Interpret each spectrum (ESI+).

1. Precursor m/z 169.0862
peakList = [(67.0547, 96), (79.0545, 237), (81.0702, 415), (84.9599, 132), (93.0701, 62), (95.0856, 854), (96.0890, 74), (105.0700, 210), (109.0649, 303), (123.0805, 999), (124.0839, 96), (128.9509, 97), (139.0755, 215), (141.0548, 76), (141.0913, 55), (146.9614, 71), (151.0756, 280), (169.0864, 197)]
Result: The ion is C9H13O3+. Observed at 2.1 min.

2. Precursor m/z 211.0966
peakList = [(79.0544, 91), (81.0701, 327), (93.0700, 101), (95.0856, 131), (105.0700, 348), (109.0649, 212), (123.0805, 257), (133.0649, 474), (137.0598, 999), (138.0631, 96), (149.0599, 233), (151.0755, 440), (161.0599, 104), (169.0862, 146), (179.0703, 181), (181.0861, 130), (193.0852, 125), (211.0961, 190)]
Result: The ion is C11H15O4+. Observed at 2.0 min.

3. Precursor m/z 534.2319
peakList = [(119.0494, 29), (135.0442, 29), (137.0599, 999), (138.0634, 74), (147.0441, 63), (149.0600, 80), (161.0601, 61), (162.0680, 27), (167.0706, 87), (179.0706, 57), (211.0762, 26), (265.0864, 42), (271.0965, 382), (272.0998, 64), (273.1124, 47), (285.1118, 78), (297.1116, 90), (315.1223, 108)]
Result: C27H36NO10+; most likely C27H32O10 as [M+NH4]+. No structure assigned. Likely class: Dibenzylbutane lignans. Observed at 2.2 min.
Candidates for C27H32O10 [M+NH4]+, with the chance of each: COc1cc(C(O)C(CO)Oc2ccc(C(O)C(CO)c3ccc(O)c(OC)c3)cc2OC)ccc1O, p=0.44; COc1cc(C(O)C(CO)Oc2ccc(C(O)C(CO)Oc3ccccc3OC)cc2OC)ccc1O, p=0.06; none of these, p=0.50

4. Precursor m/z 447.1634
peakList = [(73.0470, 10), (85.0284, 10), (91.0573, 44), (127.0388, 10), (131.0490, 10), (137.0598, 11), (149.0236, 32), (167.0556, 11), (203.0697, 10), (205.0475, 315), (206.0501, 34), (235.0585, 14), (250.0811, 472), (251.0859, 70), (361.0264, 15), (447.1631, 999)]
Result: C21H28NaO9+; most likely C21H28O9 as [M+Na]+. No structure assigned. Observed at 2.1 min.
Candidates for C21H28O9 [M+Na]+, with the chance of each: COc1cc(C(O)C(CO)Oc2c(OC)cc(CC(O)CO)cc2OC)ccc1O, p=0.46; COc1cc(C(O)C(CO)Oc2c(OC)cc(C(C)O)cc2OC)cc(OC)c1O, p=0.08; none of these, p=0.46

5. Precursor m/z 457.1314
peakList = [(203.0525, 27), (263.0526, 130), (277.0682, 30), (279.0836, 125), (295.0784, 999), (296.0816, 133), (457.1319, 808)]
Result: C18H26NaO12+; most likely C18H26O12 as [M+Na]+. No structure assigned. Likely class: Prenol lipids. Observed at 1.9 min.
Candidates for C18H26O12 [M+Na]+, with the chance of each: COC(=O)CC1C(C(=O)OC)=COC(OC2OC(CO)C(O)C(O)C2O)C1=CCO, p=0.40; none of these, p=0.60

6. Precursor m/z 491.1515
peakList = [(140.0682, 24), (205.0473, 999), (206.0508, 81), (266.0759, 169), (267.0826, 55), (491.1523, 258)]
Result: C22H28NaO11+; most likely C22H28O11 as [M+Na]+. No structure assigned. Observed at 2.1 min.
Candidates for C22H28O11 [M+Na]+, with the chance of each: COc1cc(C(=O)C(CO)Oc2c(OC)cc(C(O)C(O)CO)cc2OC)cc(OC)c1O (in silico), p=0.19; none of these, p=0.81

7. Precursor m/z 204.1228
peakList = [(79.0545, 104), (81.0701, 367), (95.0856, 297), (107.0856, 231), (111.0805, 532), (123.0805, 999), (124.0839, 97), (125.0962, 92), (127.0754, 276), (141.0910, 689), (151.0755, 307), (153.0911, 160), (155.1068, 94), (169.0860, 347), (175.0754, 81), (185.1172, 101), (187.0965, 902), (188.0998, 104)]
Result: The ion is C9H18NO4+. Observed at 2.1 min.

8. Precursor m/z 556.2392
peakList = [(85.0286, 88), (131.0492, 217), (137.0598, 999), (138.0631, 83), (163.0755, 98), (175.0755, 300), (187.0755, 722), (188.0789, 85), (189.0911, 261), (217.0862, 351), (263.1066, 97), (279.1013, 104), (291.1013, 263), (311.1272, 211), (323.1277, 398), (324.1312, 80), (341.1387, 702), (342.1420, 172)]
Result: [M+NH4]+ of C26H34O12: COc1cc(C(O)C2COC(c3ccc(OC4OC(CO)C(O)C(O)C4O)c(OC)c3)C2CO)ccc1O, or an isomer much like it. Likely class: Lignan glycosides. Observed at 2.0 min.
Candidates for C26H34O12 [M+NH4]+, with the chance of each: olivil 4-O-glucopyranoside, COc1cc(CC2(O)COC(c3ccc(OC4OC(CO)C(O)C(O)C4O)c(OC)c3)C2CO)ccc1O, p=0.08; COc1cc(C(O)C2COC(c3ccc(OC4OC(CO)C(O)C(O)C4O)c(OC)c3)C2CO)ccc1O, p=0.08; Olivil 4'-O-glucoside, COc1cc(C2OCC(O)(Cc3ccc(OC4OC(CO)C(O)C(O)C4O)c(OC)c3)C2CO)ccc1O, p=0.06; COc1cc2c(cc1O)CC(O)(CO)C(CO)C2c1ccc(OC2OC(CO)C(O)C(O)C2O)c(OC)c1, p=0.05; Tanegoside (Not validated), COc1cc(C2OCC(C(OC3OC(CO)C(O)C(O)C3O)c3ccc(O)c(OC)c3)C2CO)ccc1O, p=0.04; none of these, p=0.69

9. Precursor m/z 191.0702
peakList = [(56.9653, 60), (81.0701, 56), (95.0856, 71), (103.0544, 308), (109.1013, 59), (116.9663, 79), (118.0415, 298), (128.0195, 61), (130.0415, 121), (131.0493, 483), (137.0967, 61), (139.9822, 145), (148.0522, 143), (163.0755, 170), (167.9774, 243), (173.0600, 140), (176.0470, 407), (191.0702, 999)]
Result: The ion is C11H11O3+. Observed at 2.1 min.

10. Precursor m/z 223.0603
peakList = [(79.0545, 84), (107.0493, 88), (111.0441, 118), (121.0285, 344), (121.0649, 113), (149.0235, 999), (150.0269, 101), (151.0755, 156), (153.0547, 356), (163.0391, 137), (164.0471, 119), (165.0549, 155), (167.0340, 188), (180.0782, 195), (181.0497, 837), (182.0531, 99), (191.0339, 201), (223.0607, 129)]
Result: The ion is C11H11O5+. Observed at 1.9 min.

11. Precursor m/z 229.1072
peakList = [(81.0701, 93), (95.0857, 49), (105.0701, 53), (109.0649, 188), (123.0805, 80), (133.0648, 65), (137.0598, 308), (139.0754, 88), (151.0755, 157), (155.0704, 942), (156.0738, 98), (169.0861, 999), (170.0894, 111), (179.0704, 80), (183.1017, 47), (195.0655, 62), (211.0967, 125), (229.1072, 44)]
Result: C11H17O5+; most likely C11H16O5 as [M+H]+. No structure assigned. Observed at 2.0 min.

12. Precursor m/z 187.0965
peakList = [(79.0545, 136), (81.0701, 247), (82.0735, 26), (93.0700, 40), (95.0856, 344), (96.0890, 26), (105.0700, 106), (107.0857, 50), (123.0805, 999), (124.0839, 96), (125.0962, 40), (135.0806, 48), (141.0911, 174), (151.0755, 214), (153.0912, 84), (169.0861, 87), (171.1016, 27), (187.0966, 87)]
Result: The ion is C9H15O4+. Possibly an in-source product of scan 7. Observed at 2.1 min.

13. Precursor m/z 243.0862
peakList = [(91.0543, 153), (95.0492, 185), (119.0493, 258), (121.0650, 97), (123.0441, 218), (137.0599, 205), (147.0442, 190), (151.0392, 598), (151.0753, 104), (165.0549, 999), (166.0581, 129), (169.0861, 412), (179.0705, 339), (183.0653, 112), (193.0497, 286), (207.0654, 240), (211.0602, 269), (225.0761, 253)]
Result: C11H15O6+; most likely C11H14O6 as [M+H]+. No structure assigned. Observed at 2.0 min.

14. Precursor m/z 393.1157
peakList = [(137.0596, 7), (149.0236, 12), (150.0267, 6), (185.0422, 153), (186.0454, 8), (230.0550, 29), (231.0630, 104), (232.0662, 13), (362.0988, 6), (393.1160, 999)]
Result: C17H22NaO9+; most likely C17H22O9 as [M+Na]+. No structure assigned. Likely class: Organooxygen compounds. Observed at 2.0 min.

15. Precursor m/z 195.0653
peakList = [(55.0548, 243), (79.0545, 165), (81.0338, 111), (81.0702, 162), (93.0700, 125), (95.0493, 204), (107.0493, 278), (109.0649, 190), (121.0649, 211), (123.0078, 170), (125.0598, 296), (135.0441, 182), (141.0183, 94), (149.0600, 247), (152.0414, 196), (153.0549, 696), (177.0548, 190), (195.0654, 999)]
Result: The ion is C10H11O4+. Observed at 2.0 min.

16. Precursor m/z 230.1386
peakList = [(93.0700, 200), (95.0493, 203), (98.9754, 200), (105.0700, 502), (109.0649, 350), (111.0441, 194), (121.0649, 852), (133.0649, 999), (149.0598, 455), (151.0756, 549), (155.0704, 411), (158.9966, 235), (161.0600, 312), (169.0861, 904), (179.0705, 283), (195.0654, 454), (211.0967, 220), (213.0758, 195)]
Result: C11H20NO4+; most likely C11H16O4 as [M+NH4]+. No structure assigned. Observed at 1.9 min.

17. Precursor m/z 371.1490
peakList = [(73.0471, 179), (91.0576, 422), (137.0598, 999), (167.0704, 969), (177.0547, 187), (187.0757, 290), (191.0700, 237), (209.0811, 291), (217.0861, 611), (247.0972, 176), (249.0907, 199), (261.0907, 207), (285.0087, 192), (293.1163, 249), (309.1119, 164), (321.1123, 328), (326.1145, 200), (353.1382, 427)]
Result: The ion is C21H23O6+. Observed at 2.1 min.

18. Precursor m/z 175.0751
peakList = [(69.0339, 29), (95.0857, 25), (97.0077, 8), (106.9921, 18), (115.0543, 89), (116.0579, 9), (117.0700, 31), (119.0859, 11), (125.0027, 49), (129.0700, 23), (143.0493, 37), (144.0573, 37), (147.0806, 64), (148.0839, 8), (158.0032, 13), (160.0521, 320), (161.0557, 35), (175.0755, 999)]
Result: The ion is C11H11O2+. Observed at 2.2 min.
Candidates for C11H10O2 [M+H]+, with the chance of each: 4-Methoxy-1-naphthol, COc1ccc(O)c2ccccc12, p=0.19; 8-Methoxynaphthalene-1-ol, COc1cccc2cccc(O)c12, p=0.06; 5-methoxynaphthalen-1-ol, COc1cccc2c(O)cccc12, p=0.06; none of these, p=0.69

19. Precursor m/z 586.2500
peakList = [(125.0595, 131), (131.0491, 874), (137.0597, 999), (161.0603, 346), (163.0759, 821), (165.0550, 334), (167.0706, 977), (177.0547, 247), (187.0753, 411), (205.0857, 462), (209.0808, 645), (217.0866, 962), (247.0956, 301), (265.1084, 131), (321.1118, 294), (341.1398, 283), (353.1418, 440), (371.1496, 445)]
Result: C27H40NO13+; most likely C27H36O13 as [M+NH4]+. No structure assigned. Likely class: Lignan glycosides. Observed at 2.1 min.

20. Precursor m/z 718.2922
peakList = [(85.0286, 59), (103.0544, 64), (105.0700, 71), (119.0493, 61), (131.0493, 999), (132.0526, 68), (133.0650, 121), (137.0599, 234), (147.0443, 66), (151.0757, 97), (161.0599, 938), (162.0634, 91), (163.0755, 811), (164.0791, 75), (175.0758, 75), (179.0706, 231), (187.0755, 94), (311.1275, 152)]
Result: C32H48NO17+; most likely C32H44O17 as [M+NH4]+. No structure assigned. Observed at 1.9 min.
Candidates for C32H44O17 [M+NH4]+, with the chance of each: COc1cc(C=CCOC2OC(CO)C(O)C(O)C2O)ccc1OC(CO)C(O)c1ccc(OC2OC(CO)C(O)C(O)C2O)c(OC)c1, p=0.14; COc1cc(C=CCO)ccc1OC(CO)C(OC1OC(CO)C(O)C(O)C1O)c1ccc(OC2OC(CO)C(O)C(O)C2O)c(OC)c1 (in silico), p=0.03; none of these, p=0.83

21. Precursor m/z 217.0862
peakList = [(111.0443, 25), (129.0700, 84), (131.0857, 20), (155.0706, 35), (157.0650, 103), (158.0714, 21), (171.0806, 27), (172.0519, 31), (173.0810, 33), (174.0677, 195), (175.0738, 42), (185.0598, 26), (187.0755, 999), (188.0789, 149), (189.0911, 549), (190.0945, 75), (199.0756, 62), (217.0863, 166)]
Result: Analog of 2-Methoxy-1-naphthaldehyde (COc1ccc2ccccc2c1C=O); mass difference +30.0106, +CH2O. That gives C13H12O3 ([M+H]+). The formula is firmer than the structure. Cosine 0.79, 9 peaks. Observed at 2.2 min.

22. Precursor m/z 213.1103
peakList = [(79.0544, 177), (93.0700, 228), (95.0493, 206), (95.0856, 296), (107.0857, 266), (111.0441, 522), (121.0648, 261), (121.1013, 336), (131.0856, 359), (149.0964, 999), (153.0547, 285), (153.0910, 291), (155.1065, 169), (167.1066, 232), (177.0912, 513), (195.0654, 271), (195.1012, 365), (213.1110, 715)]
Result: The ion is C11H17O4+. Observed at 1.9 min.

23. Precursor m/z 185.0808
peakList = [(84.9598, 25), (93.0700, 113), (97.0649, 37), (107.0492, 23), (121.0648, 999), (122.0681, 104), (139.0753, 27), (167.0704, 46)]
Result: C9H13O4+; most likely C9H12O4 as [M+H]+. No structure assigned. Observed at 1.9 min.

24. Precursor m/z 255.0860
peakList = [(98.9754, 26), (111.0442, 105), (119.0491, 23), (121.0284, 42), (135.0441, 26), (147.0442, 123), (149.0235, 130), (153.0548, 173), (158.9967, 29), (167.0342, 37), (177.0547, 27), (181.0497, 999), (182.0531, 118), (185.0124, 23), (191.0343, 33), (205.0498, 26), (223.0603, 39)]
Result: C12H15O6+; most likely C12H14O6 as [M+H]+. No structure assigned. Observed at 1.9 min.

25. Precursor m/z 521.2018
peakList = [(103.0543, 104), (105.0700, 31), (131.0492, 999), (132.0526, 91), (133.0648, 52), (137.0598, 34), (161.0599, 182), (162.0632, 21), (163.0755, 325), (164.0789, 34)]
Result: The ion is C26H33O11+. Observed at 2.1 min.

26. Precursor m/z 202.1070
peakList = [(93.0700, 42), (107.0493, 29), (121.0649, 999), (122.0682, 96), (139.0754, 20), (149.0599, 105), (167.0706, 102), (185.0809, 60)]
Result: The ion is C9H16NO4+. Observed at 1.9 min.

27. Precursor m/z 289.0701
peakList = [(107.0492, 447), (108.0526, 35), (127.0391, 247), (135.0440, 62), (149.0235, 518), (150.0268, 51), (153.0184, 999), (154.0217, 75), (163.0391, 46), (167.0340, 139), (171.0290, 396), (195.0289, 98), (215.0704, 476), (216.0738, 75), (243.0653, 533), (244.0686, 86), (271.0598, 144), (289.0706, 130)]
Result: Dihydrokaempferol, C15H12O6, [M+H]+, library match (level 2). SMILES O=C1c2c(O)cc(O)cc2OC(c2ccc(O)cc2)C1O. Compound class: Flavonoids. Observed at 2.0 min.

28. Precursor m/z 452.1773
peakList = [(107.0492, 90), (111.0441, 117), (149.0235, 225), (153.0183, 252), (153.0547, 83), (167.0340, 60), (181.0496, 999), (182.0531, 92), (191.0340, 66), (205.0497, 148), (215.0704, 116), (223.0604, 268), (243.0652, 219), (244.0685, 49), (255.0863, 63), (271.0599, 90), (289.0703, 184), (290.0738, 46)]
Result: C18H30NO12+; most likely C18H26O12 as [M+NH4]+. No structure assigned. Likely class: Prenol lipids. Observed at 1.9 min.
Candidates for C18H26O12 [M+NH4]+, with the chance of each: COC(=O)CC1C(C(=O)OC)=COC(OC2OC(CO)C(O)C(O)C2O)C1=CCO, p=0.35; none of these, p=0.65

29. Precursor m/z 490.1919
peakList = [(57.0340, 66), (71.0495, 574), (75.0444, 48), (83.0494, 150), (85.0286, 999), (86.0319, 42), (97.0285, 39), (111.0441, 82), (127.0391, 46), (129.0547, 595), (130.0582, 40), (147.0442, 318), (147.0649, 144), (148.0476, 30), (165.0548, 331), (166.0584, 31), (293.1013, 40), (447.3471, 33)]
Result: C21H32NO12+; most likely C21H28O12 as [M+NH4]+. No structure assigned. Observed at 2.0 min.

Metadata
MS platform: Q Exactive
Run type: medium control
Material: bedding
Title: ONR RatStudy
